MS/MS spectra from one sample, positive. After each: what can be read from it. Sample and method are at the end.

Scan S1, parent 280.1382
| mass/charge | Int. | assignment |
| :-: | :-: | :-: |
| 69.0337 | 4 |  |
| 72.0810 | 48 | C4H10N+ |
| 84.0808 | 10 | C5H10N+ |
| 85.0284 | 11 | C4H5O2+ |
| 86.0964 | 8 | C5H12N+ |
| 97.0283 | 10 | C5H5O2+ |
| 102.0914 | 6 | C5H12NO+ |
| 104.1069 | 13 |  |
| 114.0913 | 24 | C6H12NO+ |
| 118.0862 | 59 | C5H12NO2+ |
| 127.0390 | 10 |  |
| 130.0863 | 17 | C6H12NO2+ |
| 132.1019 | 4 | C6H14NO2+ |
| 143.0576 | 6 |  |
| 150.0914 | 4 | C9H12NO+ |
| 160.0967 | 20 |  |
| 161.0679 | 4 |  |
| 196.0970 | 7 | C10H14NO3+ (loss of CH8O4) |
| 198.1125 | 20 | C10H16NO3+ (loss of CH6O4) |
| 216.1228 | 68 | C10H18NO4+ (loss of CH2O2 + H2O) |
| 217.1262 | 9 |  |
| 221.0184 | 17 |  |
| 234.1332 | 15 | C10H20NO5+ (loss of CH2O2) |
| 244.1175 | 61 | C11H18NO5+ (loss of 2 H2O) |
| 245.1207 | 10 |  |
| 262.1278 | 100 | C11H20NO6+ (loss of H2O) |
| 263.1311 | 17 |  |
| 280.1382 | 7 | C11H22NO7+ precursor |
Annotation?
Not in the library, but it fragments like a known compound (CC(C)(C)C(N)C(=O)OCC(=O)C(O)C(O)C(O)CO) offset by -14.0157 = -CH2. 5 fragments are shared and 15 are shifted. That gives C11H21NO7 ([M+H]+). The scaffold is a hypothesis. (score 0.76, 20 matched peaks). Retention time: 21 s.

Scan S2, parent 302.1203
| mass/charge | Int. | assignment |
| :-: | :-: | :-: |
| 86.0962 | 2 |  |
| 102.0911 | 2 |  |
| 110.0713 | 4 |  |
| 112.8955 | 3 |  |
| 116.0705 | 2 |  |
| 135.0029 | 12 |  |
| 140.0684 | 7 | C5H11NNaO2+ |
| 143.0315 | 58 | C4H8NaO4+ |
| 144.0348 | 3 |  |
| 149.0185 | 5 |  |
| 176.0658 | 41 |  |
| 177.0692 | 4 |  |
| 182.0788 | 100 | C7H13NNaO3+ |
| 183.0823 | 10 |  |
| 201.0608 | 2 |  |
| 202.0683 | 3 |  |
| 204.0994 | 2 |  |
| 222.1101 | 4 | C10H17NNaO3+ (loss of CH4O4) |
| 240.1201 | 2 |  |
| 258.1308 | 3 |  |
| 266.0992 | 3 |  |
| 284.1087 | 4 | C11H19NNaO6+ (loss of H2O) |
| 302.1199 | 59 | C11H21NNaO7+ precursor |
What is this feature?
C11H21NNaO7+; most likely C11H21NO7 as [M+Na]+. No structure assigned. Confidence 0.96. Retention time: 21 s.
Chance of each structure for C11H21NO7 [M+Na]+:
- CC(C)C(NC(C=O)C(O)C(O)C(O)CO)C(=O)O, p=0.30
- not listed, p=0.70

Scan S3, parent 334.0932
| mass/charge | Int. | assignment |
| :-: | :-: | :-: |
| 80.9485 | 2 |  |
| 86.0970 | 3 |  |
| 96.9226 | 4 |  |
| 127.0204 | 3 |  |
| 132.1035 | 2 |  |
| 143.0314 | 57 | C4H8NaO4+ |
| 149.0201 | 6 |  |
| 203.0523 | 20 | C6H12NaO6+ |
| 214.0508 | 100 | C7H13NNaO3S+ |
| 215.0566 | 10 |  |
| 266.0545 | 2 |  |
| 272.0947 | 2 |  |
| 273.0385 | 2 |  |
| 290.1058 | 3 |  |
| 291.0510 | 3 |  |
| 297.1232 | 2 |  |
Best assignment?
C11H21NNaO7S+; most likely C11H21NO7S as [M+Na]+. No structure assigned. Likely class: Carboxylic acids and derivatives. Confidence 0.91. Retention time: 23 s.
Chance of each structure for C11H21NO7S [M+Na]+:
- CSCCC(NC(C=O)C(O)C(O)C(O)CO)C(=O)O (in silico), p=0.12
- not listed, p=0.88

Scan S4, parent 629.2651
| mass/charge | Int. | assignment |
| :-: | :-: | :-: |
| 83.0609 | 4 | C4H7N2+ |
| 110.0712 | 100 | C5H8N3+ |
| 111.0752 | 4 |  |
| 130.0663 | 7 |  |
| 132.0821 | 2 |  |
| 138.0675 | 2 |  |
| 159.0917 | 30 | C10H11N2+ |
| 160.0624 | 14 | C7H6N5+ |
| 165.0776 | 12 | C7H9N4O+ |
| 169.0784 | 9 |  |
| 170.0610 | 3 |  |
| 177.0890 | 4 |  |
| 195.0905 | 9 | C13H11N2+ |
| 216.1049 | 9 |  |
| 251.1337 | 3 |  |
| 293.1018 | 4 |  |
| 296.1488 | 30 |  |
| 297.1574 | 8 |  |
| 306.1243 | 15 |  |
| 315.0852 | 3 |  |
| 316.1317 | 7 |  |
| 324.1449 | 43 |  |
| 325.1534 | 9 |  |
| 337.0624 | 23 |  |
| 338.0707 | 2 |  |
| 629.2744 | 7 | C28H37N8O9+ precursor |
Identity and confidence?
Composition C28H37N8O9+; not identified further. Confidence 0.97. Retention time: 31 s.

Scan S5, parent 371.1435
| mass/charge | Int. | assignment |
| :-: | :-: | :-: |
| 85.0291 | 31 | C4H5O2+ |
| 94.0650 | 69 | C6H8N+ |
| 118.0661 | 14 | C8H8N+ |
| 120.0457 | 86 |  |
| 128.0717 | 28 | C6H10NO2+ |
| 136.0758 | 100 | C8H10NO+ |
| 137.0798 | 9 |  |
| 146.0599 | 44 | C9H8NO+ |
| 146.0828 | 13 | C9H10N2+• |
| 160.0771 | 9 |  |
| 163.0876 | 8 | C9H11N2O+ |
| 172.0618 | 8 |  |
| 174.0571 | 8 |  |
| 190.0523 | 47 |  |
| 192.0652 | 94 | C10H10NO3+ |
| 193.0710 | 15 |  |
| 209.0922 | 61 | C10H13N2O3+ |
| 210.0970 | 7 |  |
| 215.0888 | 9 | C5H15N2O7+ |
| 218.0683 | 28 | C11H10N2O3+• |
| 267.0481 | 11 | C12H11O7+ |
| 305.0695 | 8 |  |
| 311.0370 | 11 |  |
| 331.0477 | 13 |  |
| 335.1272 | 10 |  |
| 337.0165 | 11 |  |
| 353.1378 | 12 |  |
| 355.0302 | 9 |  |
What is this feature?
C16H23N2O8+; most likely C16H22N2O8 as [M+H]+. No structure assigned. Confidence 0.97. Retention time: 35 s.
Chance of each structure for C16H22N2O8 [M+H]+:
- NC(CC(=O)c1ccccc1NC1OC(CO)C(O)C(O)C1O)C(=O)O, p=0.19
- Nc1ccccc1C(=O)CC(NC1OC(CO)C(O)C(O)C1O)C(=O)O (in silico), p=0.09
- Nc1ccccc1C(=O)CC(NCC(=O)C(O)C(O)C(O)CO)C(=O)O (in silico), p=0.03
- not listed, p=0.69

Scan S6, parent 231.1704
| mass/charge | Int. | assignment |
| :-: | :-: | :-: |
| 60.0812 | 8 | C3H10N+ |
| 72.0810 | 2 |  |
| 85.0284 | 100 | C4H5O2+ |
| 86.0964 | 12 | C5H12N+ |
| 102.0548 | 2 |  |
| 144.1017 | 3 |  |
| 173.0807 | 20 |  |
| 186.1125 | 4 | C9H16NO3+ (loss of C2H7N) |
| 223.0495 | 2 |  |
Identity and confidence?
Composition C11H23N2O3+; not identified further. Confidence 0.98. Retention time: 36 s.
Chance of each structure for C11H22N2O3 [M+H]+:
- 3-butanamido-4-(trimethylammonio)butanoate, CCCC(=O)NC(CC(=O)[O-])C[N+](C)(C)C, p=0.11
- not listed, p=0.89

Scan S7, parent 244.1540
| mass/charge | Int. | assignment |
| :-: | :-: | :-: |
| 60.0815 | 5 | C3H10N+ |
| 62.0608 | 4 |  |
| 83.0491 | 16 | C5H7O+ |
| 85.0284 | 100 | C4H5O2+ |
| 86.0318 | 5 |  |
| 101.0598 | 5 | C5H9O2+ |
| 102.0912 | 27 | C5H12NO+ |
| 113.9635 | 7 |  |
| 123.1171 | 8 | C9H15+ |
| 131.9757 | 3 |  |
| 144.1031 | 3 |  |
| 185.0808 | 28 | C9H13O4+ (loss of C3H9N) |
| 186.0872 | 3 |  |
| 199.0891 | 3 |  |
| 228.1262 | 4 |  |
| 244.1538 | 29 | C12H22NO4+ precursor |
Annotation?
Level 3: CAR 5:1 | C12H21NO4 | [M+H]+. The chain is known only by its carbons and double bonds. Retention time: 58 s.

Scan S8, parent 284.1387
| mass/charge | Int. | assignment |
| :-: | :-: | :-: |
| 57.0706 | 10 | C4H9+ |
| 58.0660 | 4 | C3H8N+ |
| 84.9606 | 6 |  |
| 86.0970 | 7 | C5H12N+ |
| 92.9479 | 6 |  |
| 97.1019 | 8 | C7H13+ |
| 101.9201 | 5 |  |
| 107.0861 | 6 | C8H11+ |
| 119.0613 | 12 | C7H7N2+ |
| 120.0819 | 8 | C8H10N+ |
| 121.1029 | 5 |  |
| 122.9791 | 8 |  |
| 148.0756 | 62 | C9H10NO+ |
| 195.0928 | 15 | C13H11N2+ (loss of C3H7NO2) |
| 212.1185 | 52 | C13H14N3+ (loss of C3H4O2) |
| 219.2358 | 5 |  |
| 284.1386 | 100 | C16H18N3O2+ precursor |
Which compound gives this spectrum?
Composition C16H18N3O2+; not identified further. Confidence 0.99. Retention time: 96 s.

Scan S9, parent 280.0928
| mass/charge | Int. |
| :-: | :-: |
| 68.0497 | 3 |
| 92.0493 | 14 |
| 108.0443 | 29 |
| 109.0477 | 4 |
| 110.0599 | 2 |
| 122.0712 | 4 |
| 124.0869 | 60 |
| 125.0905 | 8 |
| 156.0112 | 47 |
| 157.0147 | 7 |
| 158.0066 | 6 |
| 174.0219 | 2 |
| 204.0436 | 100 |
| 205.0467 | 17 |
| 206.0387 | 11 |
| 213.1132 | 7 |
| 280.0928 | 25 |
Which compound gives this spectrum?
No confident match or formula. Retention time: 112 s.

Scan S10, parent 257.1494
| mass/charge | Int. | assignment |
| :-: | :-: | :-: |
| 55.0551 | 4 | C4H7+ |
| 57.0706 | 6 | C4H9+ |
| 69.0704 | 4 | C5H9+ |
| 81.0704 | 4 | C6H9+ |
| 83.0609 | 6 | C4H7N2+ |
| 83.0864 | 16 | C6H11+ |
| 84.0450 | 21 | C4H6NO+ |
| 84.9602 | 4 |  |
| 85.0654 | 4 | C5H9O+ |
| 88.0762 | 4 | C4H10NO+ |
| 101.0717 | 7 | C4H9N2O+ |
| 102.0923 | 45 | C5H12NO+ |
| 104.1076 | 13 | C5H14NO+ |
| 111.0817 | 18 |  |
| 123.1181 | 20 |  |
| 128.1082 | 7 |  |
| 129.0658 | 26 | C5H9N2O2+ |
| 130.0499 | 100 | C5H8NO3+ |
| 131.0550 | 7 |  |
| 147.0765 | 26 | C5H11N2O3+ |
| 193.1410 | 18 |  |
| 194.9453 | 8 |  |
| 202.1099 | 6 |  |
| 215.9224 | 5 |  |
| 217.9610 | 6 |  |
| 234.9552 | 64 |  |
| 240.1256 | 13 |  |
| 257.1526 | 18 |  |
What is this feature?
C12H21N2O4+; most likely C12H20N2O4 as [M+H]+. No structure assigned. Likely class: Carboxylic acids and derivatives. Confidence 0.92. Retention time: 130 s.
Chance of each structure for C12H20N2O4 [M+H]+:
- N(2)-[(2E)-3-methylhex-2-enoyl]-glutamine, CCCC(C)=CC(=O)NC(CCC(N)=O)C(=O)O, p=0.07
- C=CCCCCC(=O)NC(CCC(N)=O)C(=O)O (in silico), p=0.04
- not listed, p=0.89

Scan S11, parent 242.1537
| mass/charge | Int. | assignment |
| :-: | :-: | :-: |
| 81.0702 | 3 |  |
| 91.0541 | 100 | C7H7+ |
| 92.0574 | 7 |  |
| 102.0851 | 2 |  |
| 102.0912 | 16 | C5H12NO+ |
| 123.1183 | 5 |  |
| 134.0981 | 6 |  |
| 150.0912 | 13 | C9H12NO+ (loss of C7H8) |
| 181.1012 | 13 | C14H13+ (loss of C2H7NO) |
| 242.1537 | 50 | C16H20NO+ precursor |
Annotation?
Composition C16H20NO+; not identified further. Confidence 1.00. Retention time: 136 s.

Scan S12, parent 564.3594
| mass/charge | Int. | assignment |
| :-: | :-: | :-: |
| 86.0968 | 5 |  |
| 87.0448 | 9 | C4H7O2+ |
| 89.0596 | 100 | C4H9O2+ |
| 90.0638 | 6 |  |
| 110.0725 | 3 |  |
| 131.0718 | 2 |  |
| 133.0861 | 53 | C6H13O3+ |
| 134.0903 | 3 |  |
| 177.1121 | 15 | C8H17O4+ |
| 447.3534 | 2 |  |
What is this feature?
Composition C24H54NO13+; not identified further. Confidence 1.00. Retention time: 145 s.

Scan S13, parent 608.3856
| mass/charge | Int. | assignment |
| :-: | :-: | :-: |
| 70.0658 | 8 |  |
| 72.0812 | 2 |  |
| 86.0972 | 8 |  |
| 87.0448 | 13 | C4H7O2+ |
| 89.0596 | 100 | C4H9O2+ |
| 90.0635 | 2 |  |
| 107.0711 | 2 |  |
| 131.0712 | 4 |  |
| 133.0859 | 65 | C6H13O3+ |
| 175.0988 | 3 |  |
| 177.1144 | 18 | C11H15NO+• |
| 221.1402 | 3 |  |
| 447.3523 | 3 |  |
Which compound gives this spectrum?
Composition C26H58NO14+; not identified further. Confidence 0.99. Retention time: 149 s.

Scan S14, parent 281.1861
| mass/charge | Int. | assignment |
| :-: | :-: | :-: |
| 55.0548 | 2 | C4H7+ |
| 57.0705 | 2 | C4H9+ |
| 67.0035 | 1 |  |
| 68.9320 | 1 |  |
| 69.0705 | 2 | C5H9+ |
| 70.0655 | 2 | C4H8N+ |
| 81.0704 | 2 | C6H9+ |
| 83.0859 | 2 | C6H11+ |
| 84.0816 | 7 | C5H10N+ |
| 85.1018 | 2 | C6H13+ |
| 90.9770 | 1 |  |
| 95.0858 | 2 | C7H11+ |
| 100.0760 | 2 | C5H10NO+ |
| 100.1120 | 28 | C6H14N+ |
| 129.8419 | 1 |  |
| 130.0884 | 2 |  |
| 130.9591 | 1 |  |
| 189.7894 | 2 |  |
| 200.2040 | 2 |  |
| 209.0946 | 2 |  |
| 210.1008 | 2 |  |
| 224.8582 | 2 |  |
| 235.1830 | 6 |  |
| 281.1851 | 100 | C15H25N2O3+ precursor |
Best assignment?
C15H25N2O3+; most likely C15H24N2O3 as [M+H]+. No structure assigned. Confidence 0.76. Retention time: 168 s.

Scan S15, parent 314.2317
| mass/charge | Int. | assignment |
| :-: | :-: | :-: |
| 60.0811 | 9 | C3H10N+ |
| 69.0706 | 4 |  |
| 85.0284 | 100 | C4H5O2+ |
| 86.0326 | 5 |  |
| 135.1183 | 2 |  |
| 153.1295 | 4 |  |
| 157.0508 | 4 |  |
| 227.1206 | 5 |  |
| 232.9300 | 3 |  |
| 255.1125 | 21 |  |
| 255.1627 | 13 |  |
| 269.1329 | 5 |  |
| 273.1258 | 4 |  |
| 283.1107 | 4 |  |
| 297.1223 | 7 |  |
| 314.2313 | 36 | C17H32NO4+ precursor |
What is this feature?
Composition C17H32NO4+; not identified further. Likely class: Fatty Acyls. Confidence 1.00. Retention time: 207 s.

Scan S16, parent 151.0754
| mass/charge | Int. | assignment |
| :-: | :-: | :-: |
| 79.0542 | 4 | C6H7+ (loss of C3H4O2) |
| 87.0041 | 3 |  |
| 88.0042 | 19 |  |
| 88.0230 | 13 |  |
| 89.0019 | 2 |  |
| 91.0541 | 10 | C7H7+ (loss of C2H4O2) |
| 97.0095 | 15 |  |
| 97.0284 | 5 | C5H5O2+ (loss of C4H6) |
| 98.0072 | 2 |  |
| 100.0142 | 4 |  |
| 100.0237 | 3 |  |
| 105.0698 | 11 | C8H9+ (loss of CH2O2) |
| 107.0854 | 100 | C8H11+ (loss of CO2) |
| 108.0887 | 11 |  |
| 109.0647 | 8 | C7H9O+ (loss of C2H2O) |
| 111.0201 | 5 |  |
| 115.9640 | 4 |  |
| 128.0191 | 5 |  |
| 133.0648 | 6 | C9H9O+ (loss of H2O) |
| 133.9746 | 3 |  |
| 138.9799 | 2 |  |
| 151.0753 | 11 | C9H11O2+ precursor |
Best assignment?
C9H11O2+; most likely C9H10O2 as [M+H]+. No structure assigned. Confidence 0.98. Retention time: 209 s.
Chance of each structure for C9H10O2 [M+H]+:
- 3,4-Dimethylbenzoic acid, Cc1ccc(C(=O)O)cc1C, p=0.21
- 2,3-dimethylbenzoic acid, Cc1cccc(C(=O)O)c1C, p=0.08
- 3,5-dimethylbenzoic acid, Cc1cc(C)cc(C(=O)O)c1, p=0.08
- 2,4-dimethylbenzoic acid, Cc1ccc(C(=O)O)c(C)c1, p=0.05
- not listed, p=0.58

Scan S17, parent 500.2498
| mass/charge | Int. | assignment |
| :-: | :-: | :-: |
| 89.0601 | 8 | C4H9O2+ |
| 110.8665 | 4 |  |
| 133.0870 | 4 | C6H13O3+ |
| 141.0197 | 16 |  |
| 151.0753 | 100 | C9H11O2+ |
| 152.0800 | 5 |  |
| 163.0771 | 24 |  |
| 164.0797 | 3 |  |
| 175.0772 | 7 |  |
| 191.1063 | 36 | C12H15O2+ |
| 195.9843 | 3 |  |
| 271.1718 | 7 |  |
| 289.1793 | 50 | C18H25O3+ |
| 290.1863 | 7 |  |
| 307.1942 | 6 |  |
| 323.1102 | 4 | C16H19O7+ |
| 356.3010 | 16 |  |
| 430.4748 | 4 |  |
| 454.2702 | 5 |  |
Which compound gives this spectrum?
C24H38NO10+; most likely C24H34O10 as [M+NH4]+. No structure assigned. Confidence 0.95. Retention time: 216 s.

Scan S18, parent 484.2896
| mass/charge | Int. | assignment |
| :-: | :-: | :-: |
| 74.9668 | 4 |  |
| 80.8905 | 4 |  |
| 81.0702 | 6 | C6H9+ |
| 86.9285 | 5 |  |
| 123.1174 | 6 | C9H15+ |
| 141.0201 | 28 |  |
| 145.1022 | 6 | C11H13+ |
| 166.8128 | 5 |  |
| 173.1344 | 8 |  |
| 199.1475 | 5 | C15H19+ |
| 202.1109 | 6 |  |
| 255.2103 | 100 | C19H27+ |
| 256.2165 | 17 |  |
| 273.2203 | 60 | C19H29O+ |
| 274.2263 | 11 |  |
| 291.2354 | 10 |  |
| 414.6822 | 5 |  |
What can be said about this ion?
Composition C25H42NO8+; not identified further. Confidence 1.00. Retention time: 233 s.

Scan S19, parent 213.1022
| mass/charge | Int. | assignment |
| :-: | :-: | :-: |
| 88.0756 | 12 |  |
| 94.0650 | 100 | C6H8N+ (piece *Nc1ccccc1) |
| 95.0693 | 8 |  |
| 120.0458 | 4 |  |
| 213.1055 | 42 |  |
What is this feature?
C13H12N2O, seen as [M+H]+; assigned to 1,3-Diphenylurea, O=C(Nc1ccccc1)Nc1ccccc1. Confidence 0.98. Retention time: 234 s.
Chance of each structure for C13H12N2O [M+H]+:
- 1,3-Diphenylurea, O=C(Nc1ccccc1)Nc1ccccc1, p=0.98
- not listed, p=0.02

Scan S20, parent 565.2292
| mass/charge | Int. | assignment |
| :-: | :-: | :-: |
| 86.0969 | 11 | C5H12N+ |
| 120.0819 | 9 | C5H11FNO+ |
| 148.0767 | 11 |  |
| 162.0927 | 12 | C7H13FNO2+ |
| 164.0962 | 23 |  |
| 172.0773 | 23 |  |
| 179.1187 | 9 |  |
| 189.1038 | 12 | C8H14FN2O2+ |
| 190.0888 | 24 | C11H11FN2+• |
| 199.0878 | 11 |  |
| 207.1131 | 64 |  |
| 215.0846 | 9 |  |
| 229.0976 | 14 |  |
| 230.1067 | 10 |  |
| 231.1158 | 25 |  |
| 257.0958 | 31 |  |
| 271.1099 | 10 |  |
| 313.1155 | 43 |  |
| 341.1126 | 100 |  |
| 342.1198 | 13 |  |
| 343.1307 | 21 |  |
| 359.1230 | 93 |  |
| 360.1342 | 37 |  |
| 467.2183 | 23 |  |
| 511.1999 | 41 | C32H26F3N2O+ (loss of 3 H2O) |
| 512.2042 | 12 |  |
| 529.2183 | 10 |  |
| 547.2303 | 10 |  |
What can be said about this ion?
Level 4: C32H31F3N2O4 | [M+H]+. Retention time: 244 s.

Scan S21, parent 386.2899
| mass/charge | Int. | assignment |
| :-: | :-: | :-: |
| 67.0549 | 7 | C5H7+ |
| 80.0134 | 6 | C4H2NO+ |
| 81.0705 | 25 | C6H9+ |
| 83.0861 | 11 | C6H11+ |
| 85.0288 | 16 | C4H5O2+ |
| 95.0854 | 59 | C7H11+ |
| 97.1021 | 9 | C7H13+ |
| 109.1011 | 74 | C8H13+ |
| 123.1184 | 32 |  |
| 145.0512 | 7 |  |
| 183.1766 | 29 |  |
| 199.1506 | 8 |  |
| 202.1087 | 10 | C9H16NO4+ |
| 245.1557 | 10 |  |
| 271.7037 | 8 |  |
| 311.2024 | 9 |  |
| 351.2367 | 9 |  |
| 369.2462 | 21 |  |
| 386.2893 | 100 | C21H40NO5+ precursor |
Identity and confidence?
Composition C21H40NO5+; not identified further. Confidence 0.95. Retention time: 253 s.

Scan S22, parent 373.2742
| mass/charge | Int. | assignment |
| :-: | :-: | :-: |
| 75.9554 | 5 |  |
| 81.0705 | 19 | C6H9+ |
| 88.1193 | 4 |  |
| 95.0861 | 8 | C7H11+ |
| 107.0868 | 6 |  |
| 120.9661 | 35 |  |
| 123.1182 | 6 |  |
| 133.1022 | 6 | C10H13+ |
| 143.0966 | 5 |  |
| 145.1023 | 7 | C11H13+ |
| 147.1176 | 6 | C11H15+ |
| 159.1181 | 8 |  |
| 185.1335 | 6 | C14H17+ |
| 199.1511 | 6 |  |
| 202.1107 | 5 |  |
| 213.1653 | 11 | C16H21+ |
| 225.1446 | 5 |  |
| 276.2321 | 21 |  |
| 319.2467 | 8 |  |
| 355.2619 | 100 | C24H35O2+ (loss of H2O) |
| 356.2732 | 29 | C24H36O2+• |
What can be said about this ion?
Composition C24H37O3+; not identified further. Confidence 0.95. Retention time: 256 s.

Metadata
Source: Homo sapiens
Acquired on: Q Exactive
Preparation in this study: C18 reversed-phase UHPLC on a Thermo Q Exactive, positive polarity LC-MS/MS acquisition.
Method: C18 RP-UHPLC, positive mode, Q Exactive
Material: blood plasma
Dataset: ONR HumanStudy
Accession: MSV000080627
